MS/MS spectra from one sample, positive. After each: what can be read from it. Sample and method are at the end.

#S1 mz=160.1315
160.1308:999 C8H18NO2+ precursor
101.0578:651 C5H9O2+ (loss of C3H9N)
83.0477:318 C5H7O+ (loss of C3H11NO)
60.0809:137 C3H10N+
102.0618:43
84.0812:41 C5H10N+ (loss of C3H8O2)
112.0855:37
Interpretation: Composition C8H18NO2+; not identified further. Observed at 0.2 min.

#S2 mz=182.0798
91.0528:999 C7H7+ (loss of C2H5NO3)
136.0746:735 C8H10NO+ (loss of CH2O2)
119.0475:569 C8H7O+ (loss of CH5NO2)
123.0425:491 C7H7O2+ (loss of C2H5NO)
95.0472:335 C6H7O+ (loss of C3H5NO2)
107.0477:250 C7H7O+ (loss of C2H5NO2)
117.0676:134
118.0618:122
148.0381:122
147.0425:87 C9H7O2+ (loss of H2O + NH3)
120.0510:81
145.0634:81
180.0993:73
92.0565:72
96.0430:63
109.0641:52 C7H9O+ (loss of C2H3NO2)
108.0433:50
137.0743:48
115.0518:46
84.0795:46
105.0417:45
Interpretation: C9H11NO3, [M+H]+: Tyrosine or an isomer (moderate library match). NC(Cc1ccc(O)cc1)C(=O)O The isomer 3-Hydroxyphenylalanine (NC(Cc1cccc(O)c1)C(=O)O) fits about as well. Class: Organic acids and derivatives > Carboxylic acids and derivatives. Observed at 0.3 min.

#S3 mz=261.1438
86.0946:999 C5H12N+
84.0431:915 C4H6NO+
197.1267:472 C10H17N2O2+ (loss of CH2O2 + H2O)
132.0999:340 C6H14NO2+
84.0789:234 C5H10N+
122.0688:209
129.0635:202 C5H9N2O2+
102.0528:198 C4H8NO2+
83.0584:180 C4H7N2+
143.1150:151 C7H15N2O+
120.0785:135 C8H10N+
242.1470:129
144.0458:115
130.0481:101 C5H8NO3+
196.1420:100
130.0843:72 C6H12NO2+
243.1367:68
129.1014:62 C6H13N2O+
186.0901:61
160.0845:58
130.0635:57 C9H8N+
146.0690:53
81.0450:51 C4H5N2+
101.0674:47
158.0578:47 C10H8NO+
244.0989:46
123.0416:45 C7H7O2+
148.0738:45 C9H10NO+
Interpretation: Likely formula C11H20N2O5 ([M+H]+, ion C11H21N2O5+). Likely class: Carboxylic acids and derivatives. Observed at 0.5 min.
Chance of each structure for C11H20N2O5 [M+H]+: 50% Glu-Leu, CC(C)CC(NC(=O)C(N)CCC(=O)O)C(=O)O; 4% glutamylisoleucine, CCC(C)C(NC(=O)C(N)CCC(=O)O)C(=O)O; 46% not listed

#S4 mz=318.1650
86.0950:999 C5H12N+
173.1265:441 C8H17N2O2+
143.1159:344 C7H15N2O+
155.1162:155 C8H15N2O+
116.0691:141 C5H10NO2+
141.1001:133 C7H13N2O+
84.0432:132 C4H6NO+
129.1024:124
130.0483:120 C5H8NO3+
120.0793:116 C8H10N+
70.0649:115 C4H8N+
200.1367:111 C9H18N3O2+
201.1205:103 C9H17N2O3+
102.0532:98 C4H8NO2+
72.0797:93 C4H10N+
316.1923:93
215.1381:92 C10H19N2O3+
84.0796:87 C5H10N+
130.0839:86 C6H12NO2+
183.1127:85
159.0876:82
301.1205:80
166.0861:77
209.0249:75
156.0979:75
158.0905:72 C6H12N3O2+
138.0890:70 C8H12NO+
141.0637:70 C6H9N2O2+
Interpretation: Likely formula C13H23N3O6 ([M+H]+, ion C13H24N3O6+). Observed at 0.6 min.

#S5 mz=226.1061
126.0530:999 C6H8NO2+
226.1063:423 C11H16NO4+ precursor
127.0371:262 C6H7O3+ (loss of C5H9NO)
208.0955:89 C11H14NO3+ (loss of H2O)
Interpretation: Likely formula C11H15NO4 ([M+H]+, ion C11H16NO4+). Observed at 0.6 min.
Chance of each structure for C11H15NO4 [M+H]+: 22% 5-(3-hydroxy-2-methyl-4-oxo-1-pyridinyl)pentanoic acid, Cc1c(O)c(=O)ccn1CCCCC(=O)O; 78% not listed

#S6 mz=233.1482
86.0950:999 C5H12N+
139.1213:706 C8H15N2+ (loss of C2H6O4)
74.0590:446 C3H8NO+
120.0794:386 C8H10N+
185.1266:350 C9H17N2O2+ (loss of CH4O2)
84.0796:159 C5H10N+
85.0746:146 C4H9N2+
132.1010:136 C6H14NO2+
135.0897:93 C8H11N2+ (loss of C2H10O4)
103.0523:79 C8H7+
217.0995:76
130.0829:70
173.0820:69
70.0645:67 C4H8N+
91.0526:65 C7H7+
140.1218:64
187.1399:61
218.0836:59
137.1066:55 C8H13N2+ (loss of C2H8O4)
169.1314:53 C9H17N2O+ (loss of CH2O2 + H2O)
172.0983:53
69.0693:52 C5H9+
110.0697:51
186.1268:48
114.0537:46 C5H8NO2+
112.0741:44 C6H10NO+
100.0758:41 C5H10NO+
Interpretation: Likely formula C10H20N2O4 ([M+H]+, ion C10H21N2O4+). Observed at 0.6 min.

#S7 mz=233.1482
86.0949:999 C5H12N+
139.1208:514 C8H15N2+ (loss of C2H6O4)
74.0592:437 C3H8NO+
185.1270:229 C9H17N2O2+ (loss of CH4O2)
120.0787:183 C8H10N+
84.0789:162 C5H10N+
132.0999:141 C6H14NO2+
70.0640:84 C4H8N+
85.0742:78 C4H9N2+
137.1051:76 C8H13N2+ (loss of C2H8O4)
169.1341:75
135.0912:66 C8H11N2+ (loss of C2H10O4)
130.0719:63
103.0520:62 C8H7+
217.0966:56
84.0432:56 C4H6NO+
87.0974:55
72.0798:54 C4H10N+
150.0566:53
69.0694:48 C5H9+
186.1311:47
136.0742:43 C8H10NO+ (loss of C2H11NO3)
131.0602:42 C8H7N2+
149.0691:41 C8H9N2O+ (loss of C2H12O3)
Interpretation: Likely formula C10H20N2O4 ([M+H]+, ion C10H21N2O4+). Likely class: Carboxylic acids and derivatives. Observed at 0.6 min.

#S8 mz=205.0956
118.0633:999 C8H8N+ (loss of C3H5NO2)
146.0579:892 C9H8NO+ (loss of C2H5NO)
143.0706:542
144.0782:437 C10H10N+ (loss of CH3NO2)
162.0530:302
132.0781:292 C9H10N+ (loss of C2H3NO2)
142.0629:240 C10H8N+ (loss of CH5NO2)
144.0422:235
115.0526:197 C9H7+ (loss of C2H6N2O2)
130.0632:178 C9H8N+ indolylmethyl (quinolinium)
170.0585:172 C11H8NO+ (loss of H2O + NH3)
117.0561:159
159.0898:152 C10H11N2+ tryptophan immonium
188.0678:110 C11H10NO2+ (loss of NH3)
91.0526:81 C7H7+
147.0610:80
119.0666:73
116.0503:69
148.0377:68
145.0813:49
155.0588:44
86.0950:44
Interpretation: C11H12N2O2, seen as [M+H]+. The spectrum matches Tryptophan, NC(Cc1c[nH]c2ccccc12)C(=O)O (MSI level 2). Belongs to Organoheterocyclic compounds / Indoles and derivatives. Observed at 0.7 min.

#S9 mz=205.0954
118.0631:999 C8H8N+ (loss of C3H5NO2)
146.0578:826 C9H8NO+ (loss of C2H5NO)
143.0708:526
144.0782:419 C10H10N+ (loss of CH3NO2)
132.0785:313 C9H10N+ (loss of C2H3NO2)
142.0631:248 C10H8N+ (loss of CH5NO2)
115.0522:225 C9H7+ (loss of C2H6N2O2)
130.0632:186 C9H8N+ indolylmethyl (quinolinium)
170.0575:184 C11H8NO+ (loss of H2O + NH3)
117.0563:158
159.0897:156 C10H11N2+ tryptophan immonium
188.0689:137 C11H10NO2+ (loss of NH3)
91.0529:99 C7H7+
119.0663:77
147.0611:65
155.0586:41
Interpretation: [M+H]+, C11H12N2O2, NC(Cc1c[nH]c2ccccc12)C(=O)O, Tryptophan [level 2]. Belongs to Indoles and derivatives. Observed at 0.8 min.

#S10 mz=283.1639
283.1641:999 C14H23N2O4+ precursor
183.1104:547 C9H15N2O2+
136.0736:300 C8H10NO+
83.0584:212 C4H7N2+
101.0576:159 C5H9O2+
281.1482:129
110.0700:111
84.0800:93 C5H10N+
180.0987:90 C10H14NO2+
129.1003:84 C6H13N2O+
125.0686:76 C6H9N2O+
120.0795:75 C8H10N+
181.0983:71
137.0710:70
123.0413:66
195.1118:63 C10H15N2O2+ (loss of C4H8O2)
91.0532:61 C7H7+
119.0481:60 C8H7O+
135.0910:55 C8H11N2+
265.1193:54
164.0755:54
116.0680:53 C5H10NO2+
184.1129:53
124.0833:52
95.0581:51 C5H7N2+
142.0979:50
165.0499:50
165.1021:48
Interpretation: Ion formula probably C14H23N2O4+. Observed at 0.8 min.

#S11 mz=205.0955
118.0630:999 C8H8N+ (loss of C3H5NO2)
146.0581:815 C9H8NO+ (loss of C2H5NO)
143.0707:481
144.0782:427 C10H10N+ (loss of CH3NO2)
132.0788:314 C9H10N+ (loss of C2H3NO2)
142.0631:256 C10H8N+ (loss of CH5NO2)
115.0521:237 C9H7+ (loss of C2H6N2O2)
130.0631:196 C9H8N+ indolylmethyl (quinolinium)
170.0583:166 C11H8NO+ (loss of H2O + NH3)
117.0568:154
159.0899:151 C10H11N2+ tryptophan immonium
188.0685:116 C11H10NO2+ (loss of NH3)
91.0524:88 C7H7+
119.0662:84
147.0610:69
Interpretation: Neutral formula C11H12N2O2 ([M+H]+); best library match Tryptophan, SMILES NC(Cc1c[nH]c2ccccc12)C(=O)O. Compound class: Organoheterocyclic compounds > Indoles and derivatives. Observed at 0.9 min.

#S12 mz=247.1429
146.0578:999 C9H8NO+
118.0631:429 C8H8N+
144.0788:425 C10H10N+
188.0689:354 C11H10NO2+ (loss of C3H9N)
156.0786:172 C11H10N+ (loss of C3H9NO2)
170.0585:166 C11H8NO+ (loss of C3H11NO)
143.0704:146
147.0606:111
132.0779:99
142.0630:87 C10H8N+
231.1106:66 C13H15N2O2+ (loss of CH4)
189.0712:58
130.0636:57 C9H8N+
117.0662:46
119.0651:40
Interpretation: Composition C14H19N2O2+; not identified further. Likely class: Carboxylic acids and derivatives. Observed at 1.2 min.

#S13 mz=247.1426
146.0580:999 C9H8NO+
118.0634:398 C8H8N+
144.0787:373 C10H10N+
188.0683:353 C11H10NO2+ (loss of C3H9N)
156.0789:344 C11H10N+ (loss of C3H9NO2)
170.0581:189 C11H8NO+ (loss of C3H11NO)
143.0705:160
129.0676:102 C10H9+
147.0607:91
130.0622:78
142.0645:78 C10H8N+
132.0785:62 C9H10N+
115.0521:51 C9H7+
Interpretation: Composition C14H19N2O2+; not identified further. Observed at 1.3 min.

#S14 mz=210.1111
162.0533:999 C9H8NO2+ (loss of C2H8O)
144.0424:431 C9H6NO+ (loss of C2H10O2)
134.0579:202 C8H8NO+ (loss of C3H8O2)
96.0428:198 C5H6NO+
116.0477:187 C8H6N+ (loss of C3H10O3)
163.0561:86
148.0369:72 C8H6NO2+ (loss of C3H10O)
92.0492:59 C6H6N+
210.1119:52 C11H16NO3+ precursor
145.0458:45
120.0787:43 C8H10N+ (loss of C3H6O3)
Interpretation: Composition C11H16NO3+; not identified further. Observed at 1.4 min.

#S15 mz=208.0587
162.0530:999 C9H8NO2+ (loss of CH2O2)
144.0423:287 C9H6NO+ (loss of CH2O2 + H2O)
134.0576:171 C8H8NO+ (loss of C2H2O3)
116.0476:158 C8H6N+ (loss of C2H4O4)
148.0372:92 C8H6NO2+ (loss of C2H4O2)
96.0427:88 C5H6NO+
163.0563:78
92.0476:50 C6H6N+
Interpretation: Likely formula C10H9NO4 ([M+H]+, ion C10H10NO4+). Observed at 1.5 min.
Chance of each structure for C10H9NO4 [M+H]+: 14% 2-(7-hydroxy-2-oxo-1,3-dihydroindol-3-yl)acetic acid, O=C(O)CC1C(=O)Nc2c(O)cccc21; 5% 2-(6-hydroxy-2-oxo-1,3-dihydroindol-3-yl)acetic acid, O=C(O)CC1C(=O)Nc2cc(O)ccc21; 3% 2-(5-hydroxy-2-oxo-1,3-dihydroindol-3-yl)acetic acid, O=C(O)CC1C(=O)Nc2ccc(O)cc21 (in silico); 78% not listed

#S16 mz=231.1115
158.0944:999 C11H12N+ (loss of C2H3NO2)
143.0708:511
168.0785:309 C12H10N+ (loss of CH5NO2)
130.0632:201 C9H8N+ indolylmethyl (quinolinium)
157.0859:155
156.0786:144 C11H10N+ (loss of C2H5NO2)
154.0632:128 C11H8N+ (loss of C2H7NO2)
144.0782:123 C10H10N+ (loss of C3H5NO2)
146.0580:94 C9H8NO+ (loss of C4H7NO)
159.0975:88
118.0636:67 C8H8N+
169.0836:61
86.0946:42
Interpretation: Level 2: Tetrahydroharman-3-carboxylic acid | C13H14N2O2 | [M+H]+ | CC1NC(C(=O)O)Cc2c1[nH]c1ccccc21. Class: Alkaloids and derivatives / Harmala alkaloids. Observed at 1.6 min.

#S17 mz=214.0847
168.0782:999 C12H10N+ (loss of CH2O2)
154.0625:448 C11H8N+ (loss of C2H4O2)
144.0788:337 C10H10N+ (loss of C3H2O2)
167.0724:258
169.0795:200
84.0790:158
172.0739:83 C11H10NO+ (loss of C2H2O)
155.0710:78
126.0879:59
98.0952:58
128.0491:58 C9H6N+ (loss of C4H6O2)
130.0641:52 C9H8N+ (loss of C4H4O2)
115.0528:49 C9H7+ (loss of C4H5NO2)
136.0726:49
157.1076:48
91.0534:47 C7H7+
124.0779:46
134.0781:45
159.0898:45
120.0776:43
100.0740:40
Interpretation: Likely formula C13H11NO2 ([M+H]+, ion C13H12NO2+). Observed at 1.7 min.
Chance of each structure for C13H11NO2 [M+H]+: 7% 5-(1H-indol-3-yl)penta-2,4-dienoic acid, O=C(O)C=CC=Cc1c[nH]c2ccccc12; 5% 2-(3H-pyrrolo[1,2-a]indol-3-yl)acetic acid, O=C(O)CC1C=Cn2c1cc1ccccc12; 88% not listed

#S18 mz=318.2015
159.1113:999 C7H15N2O2+
277.1289:641
173.1272:522 C8H17N2O2+
86.0946:419 C5H12N+
72.0799:381 C4H10N+
259.1180:231
231.0753:216
302.1237:201
171.1476:195 C9H19N2O+
284.1156:186
114.0883:170
128.1060:124 C7H14NO+
160.1115:118 C11H14N+
129.0993:107
278.1306:105
70.0654:83 C4H8N+
116.0700:82 C5H10NO2+
136.0724:75
120.0774:72
187.1023:71
233.1400:69
110.0699:62 C5H8N3+
132.1016:61 C6H14NO2+
316.1588:60
261.1273:59
174.1314:58
87.0526:58
217.1528:57 C10H21N2O3+
Interpretation: Likely formula C14H27N3O5 ([M+H]+, ion C14H28N3O5+). Observed at 1.9 min.
Chance of each structure for C14H27N3O5 [M+H]+: 8% Ser-Val-Leu, CC(C)CC(NC(=O)C(NC(=O)C(N)CO)C(C)C)C(=O)O; 5% Ser-Val-Ile, CCC(C)C(NC(=O)C(NC(=O)C(N)CO)C(C)C)C(=O)O; 3% Ser-Leu-Val, CC(C)CC(NC(=O)C(N)CO)C(=O)NC(C(=O)O)C(C)C; 84% not listed

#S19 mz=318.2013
159.1110:999 C7H15N2O2+
173.1277:473 C8H17N2O2+
86.0954:385 C5H12N+
72.0793:381 C4H10N+
277.1275:280
171.1462:148 C9H19N2O+
114.0897:145 C6H12NO+
259.1174:143
231.0754:120
302.1227:117
128.1049:90 C7H14NO+
136.0731:85 C8H10NO+
116.0687:80 C5H10NO2+
284.1122:78
261.1303:75
160.1137:74
129.1015:71 C6H13N2O+
278.1336:62
87.0528:48
120.0775:43
132.1005:40 C6H14NO2+
Interpretation: Likely formula C14H27N3O5 ([M+H]+, ion C14H28N3O5+). Likely class: Carboxylic acids and derivatives. Observed at 1.9 min.
Chance of each structure for C14H27N3O5 [M+H]+: 8% Ser-Val-Leu, CC(C)CC(NC(=O)C(NC(=O)C(N)CO)C(C)C)C(=O)O; 5% Ser-Val-Ile, CCC(C)C(NC(=O)C(NC(=O)C(N)CO)C(C)C)C(=O)O; 3% Ser-Leu-Val, CC(C)CC(NC(=O)C(N)CO)C(=O)NC(C(=O)O)C(C)C; 84% not listed

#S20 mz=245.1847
86.0949:999 C5H12N+
146.0577:213
84.0432:165 C4H6NO+
118.0634:158 C8H8N+
197.0706:147
156.0787:120
215.0791:77
84.0799:73 C5H10N+
188.0666:69
120.0793:62 C8H10N+
87.0955:59
129.0993:55
100.0731:50
170.0582:50
108.0455:44
110.0685:44
107.0462:42
Interpretation: Likely formula C12H24N2O3 ([M+H]+, ion C12H25N2O3+). Likely class: Carboxylic acids and derivatives. Observed at 2.0 min.

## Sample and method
Source: Homo sapiens
Mass spectrometer: maXis
Material: homogenized human fecal material
Method: positive polarity, maXis Q-TOF
Study: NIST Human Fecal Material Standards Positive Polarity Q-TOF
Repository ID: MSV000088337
